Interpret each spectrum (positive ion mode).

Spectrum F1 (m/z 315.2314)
315.2303	100 C21H31O2+ precursor
129.0690	28 C10H9+
117.0690	23 C9H9+
131.0848	19 C10H11+
157.0991	16
199.1120	13 C14H15O+
143.0849	13 C11H11+
241.1950	13 C18H25+ (C3H6O2 lost)
171.1158	11 C13H15+
283.2017	10
What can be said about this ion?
The ion is C21H31O2+. Confidence 1.00. Observed at 7.8 min.

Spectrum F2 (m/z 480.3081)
339.2885	100 C21H39O3+
480.3153	48
340.2948	26
104.1058	26 C5H14NO+
462.2978	23 C23H45NO6P+ (H2O lost)
308.2961	14
184.0742	12
121.1025	7
216.0666	7
124.9977	5
Annotation?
The ion is C23H47NO7P+. Confidence 1.00. Observed at 7.9 min.

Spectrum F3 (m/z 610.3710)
184.0737	100
610.3694	77 C29H57NO10P+ precursor
86.0954	18 C5H12N+
124.9998	12 C2H6O4P+
544.3439	7
87.0987	7
104.1071	6 C5H14NO+
185.0684	6
299.6894	5
439.2812	4 C21H44O7P+
Best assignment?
Ion C29H57NO10P+, likely [M+H]+ of C29H56NO10P; structure open. Confidence 0.91. Observed at 8.1 min.

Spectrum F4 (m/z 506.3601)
506.3622	100 C26H53NO6P+ precursor
104.1062	56 C5H14NO+
184.0730	51
124.9994	26 C2H6O4P+
240.0988	12
86.0958	10 C5H12N+
181.0260	10 C5H10O5P+
166.0637	4 C12H8N+
185.0760	4
98.9830	2 H4O4P+
What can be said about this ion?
[M+H]+ of C26H52NO6P. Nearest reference: LPC O-18:2; the fit is partial. Observed at 8.3 min.

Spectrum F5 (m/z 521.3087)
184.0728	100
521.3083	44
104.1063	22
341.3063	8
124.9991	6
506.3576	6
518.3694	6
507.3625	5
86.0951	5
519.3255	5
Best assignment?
Unassigned. Observed at 8.9 min.

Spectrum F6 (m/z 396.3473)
132.1012	100 C6H14NO2+
86.0965	68 C5H12N+
396.3498	26 C24H46NO3+ precursor
350.3447	4
378.3337	4
Best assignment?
Lipid FA 18:1 amide of leucine (C24H45NO3, [M+H]+), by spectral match. Observed at 10.7 min.

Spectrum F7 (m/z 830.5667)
184.0730	100
830.5676	72 C46H82NNaO8P+ precursor
146.9812	42 C2H5NaO4P+
647.4981	22
86.0966	11 C5H12N+
649.5134	11
771.4948	10
828.5562	9
648.5034	9
124.9993	8
What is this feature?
The ion is C46H82NNaO8P+. Confidence 0.94. Observed at 11.4 min.

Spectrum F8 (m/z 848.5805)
184.0729	100
830.5681	14 C48H81NO8P+ (H2O lost)
831.5753	11 C48H82NO8P+•
124.9986	7 C2H6O4P+
846.5592	5
185.0766	5
832.5778	4
Which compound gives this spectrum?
Lipid PC 40:7;O (C48H82NO9P, [M+H]+); chains and positions are not fixed. Confidence 0.90. Observed at 11.7 min.

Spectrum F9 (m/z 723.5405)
184.0738	100
723.5453	32 C39H77N2NaO6P+ precursor
540.4749	24
720.5785	14
721.5892	13
541.4734	12
664.4651	11 C36H68NNaO6P+ (C3H9N lost)
146.9809	9 C2H5NaO4P+
185.0745	6
86.0942	6
Best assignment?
The ion is C39H77N2NaO6P+. Likely class: Sphingolipids. Confidence 0.98. Observed at 11.7 min.

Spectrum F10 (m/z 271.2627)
271.2631	100 C17H35O2+ precursor
103.0752	12 C5H11O2+
117.0902	8 C6H13O2+
83.0847	7 C6H11+
85.1004	6 C6H13+
97.0989	3
139.1115	3 C9H15O+
97.0634	3
153.1246	2
81.0699	2 C6H9+
Which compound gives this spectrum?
Ion C17H35O2+, likely [M+H]+ of C17H34O2; structure open. Likely class: Fatty Acyls. Confidence 0.94. Observed at 12.0 min.
Possible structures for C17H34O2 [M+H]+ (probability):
  0.18 Methyl hexadecanoate, CCCCCCCCCCCCCCCC(=O)OC
  0.82 none of these

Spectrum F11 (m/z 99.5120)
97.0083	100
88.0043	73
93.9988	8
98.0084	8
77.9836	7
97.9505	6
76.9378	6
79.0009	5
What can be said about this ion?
Unknown. Observed at 12.7 min.

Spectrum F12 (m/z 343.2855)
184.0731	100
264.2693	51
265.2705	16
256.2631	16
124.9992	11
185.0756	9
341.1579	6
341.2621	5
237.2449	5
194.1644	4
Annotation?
Not annotated. Observed at 13.1 min.

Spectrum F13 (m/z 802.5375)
184.0727	100
802.5372	30 C44H78NNaO8P+ precursor
146.9811	13 C2H5NaO4P+
800.5828	12
619.4706	11 C41H63O4+
125.0005	10
Annotation?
The ion is C44H78NNaO8P+. Confidence 0.94. Observed at 14.2 min.

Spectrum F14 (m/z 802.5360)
184.0731	100
802.5347	43 C44H78NNaO8P+ precursor
146.9814	26 C2H5NaO4P+
619.4673	14
86.0956	10 C5H12N+
620.4733	7
124.9987	7
743.4634	5
597.4873	5 C39H65O4+
800.5865	4
Best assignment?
The ion is C44H78NNaO8P+. Confidence 0.94. Observed at 14.6 min.

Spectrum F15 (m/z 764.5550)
184.0733	100
764.5573	11 C42H80NNaO7P+ precursor
146.9815	8 C2H5NaO4P+
124.9982	5
185.0774	5
725.5554	5
86.0947	4
761.5814	4
What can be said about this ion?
The ion is C42H80NNaO7P+. This ion alone may not settle the call. Confidence 0.93. Observed at 14.6 min.

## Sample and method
Species: Homo sapiens
Mass spectrometer: maXis 4G
Preparation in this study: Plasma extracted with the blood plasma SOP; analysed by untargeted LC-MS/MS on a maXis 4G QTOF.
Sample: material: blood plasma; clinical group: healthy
Project: Nobel twin study blood plasma
